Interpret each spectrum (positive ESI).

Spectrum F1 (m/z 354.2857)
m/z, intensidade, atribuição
57.0708, 2, 
59.0501, 22, C3H7O+
83.0864, 2, 
87.0448, 13, C4H7O2+
89.0604, 2, 
97.0656, 2, 
101.0968, 5, C6H13O+
103.0761, 100, C5H11O2+
104.0791, 2, 
107.0711, 2, 
119.0708, 5, C5H11O3+
123.0811, 3, 
148.0764, 5, 
163.1333, 3, 
Interpretation: C17H40NO6+; most likely C17H36O6 as [M+NH4]+. No structure assigned. Class: Organooxygen compounds. Estimated probability 0.94. Retention 1342 s.
Candidates for C17H36O6 [M+NH4]+, with the chance of each: CCCCOCCOCCOCOCCOCCOCCCC: 0.25 | something else: 0.75

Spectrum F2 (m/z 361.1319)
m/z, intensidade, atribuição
134.0606, 5, C8H8NO+
162.0916, 9, C10H12NO+
168.0215, 100, C8H7ClNO+
169.0247, 4, 
178.0504, 5, C9H8NO3+
182.0372, 76, C9H9ClNO+
183.0404, 4, 
192.0661, 4, 
195.0689, 13, C10H12ClN2+
206.0815, 11, C11H12NO3+
315.0893, 5, 
333.1009, 48, C17H18ClN2O3+ loss of C2H4
334.1041, 5, 
361.1322, 89, C19H22ClN2O3+ (precursor)
Interpretation: C19H22ClN2O3+; most likely C19H21ClN2O3 as [M+H]+. No structure assigned. Estimated probability 0.93. Retention 1342 s.
Candidates for C19H21ClN2O3 [M+H]+, with the chance of each: CCOC(=O)c1ccc(N(C)C(=O)c2ccc(N(C)C)c(Cl)c2)cc1 (in silico): 0.16 | something else: 0.84

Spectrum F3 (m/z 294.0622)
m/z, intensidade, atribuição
71.0501, 75, C4H7O+
81.0707, 7, C6H9+
85.0656, 6, C5H9O+
97.0655, 9, C6H9O+
109.0655, 91, C7H9O+
116.0536, 5, C5H10NS+
123.0811, 5, C8H11O+
127.0760, 7, C7H11O2+
167.9942, 100, C7H6NS2+
209.0510, 13, C10H11NO2S+•
224.0206, 80, C10H10NOS2+ loss of C4H6O
224.0745, 46, C11H14NO2S+ loss of C3H2S
225.0243, 5, 
294.0630, 27, C14H16NO2S2+ (precursor)
Interpretation: C14H16NO2S2+; most likely C14H15NO2S2 as [M+H]+. No structure assigned. Class: Benzothiazoles. Estimated probability 0.95. Retention 1342 s.

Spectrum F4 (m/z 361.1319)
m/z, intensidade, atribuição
134.0605, 5, C8H8NO+
162.0918, 10, C10H12NO+
168.0215, 100, C8H7ClNO+
169.0250, 4, 
178.0505, 4, C9H8NO3+
182.0372, 81, C9H9ClNO+
183.0410, 5, 
192.0658, 5, C10H10NO3+
195.0692, 15, C10H12ClN2+
206.0819, 12, C11H12NO3+
315.0902, 7, C17H16ClN2O2+ loss of C2H6O
333.1009, 54, C17H18ClN2O3+ loss of C2H4
334.1036, 6, 
361.1324, 97, C19H22ClN2O3+ (precursor)
Interpretation: C19H22ClN2O3+; most likely C19H21ClN2O3 as [M+H]+. No structure assigned. Estimated probability 0.93. Retention 1342 s.
Candidates for C19H21ClN2O3 [M+H]+, with the chance of each: CCOC(=O)c1ccc(N(C)C(=O)c2ccc(N(C)C)c(Cl)c2)cc1 (in silico): 0.16 | something else: 0.84

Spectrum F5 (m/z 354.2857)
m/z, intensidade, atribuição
55.0552, 2, 
57.0708, 2, 
59.0501, 21, C3H7O+
83.0863, 2, 
87.0448, 12, C4H7O2+
89.0605, 2, 
97.0656, 2, 
101.0968, 5, C6H13O+
103.0761, 100, C5H11O2+
104.0793, 3, 
119.0709, 5, C5H11O3+
123.0810, 3, 
148.0761, 5, 
163.1339, 3, 
Interpretation: C17H40NO6+; most likely C17H36O6 as [M+NH4]+. No structure assigned. Class: Organooxygen compounds. Estimated probability 0.94. Retention 1343 s.
Candidates for C17H36O6 [M+NH4]+, with the chance of each: CCCCOCCOCCOCOCCOCCOCCCC: 0.25 | something else: 0.75

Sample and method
Source given for the study: environmental samples
Material: fracking fluid
Method: hydroxyl derivatization
Dataset: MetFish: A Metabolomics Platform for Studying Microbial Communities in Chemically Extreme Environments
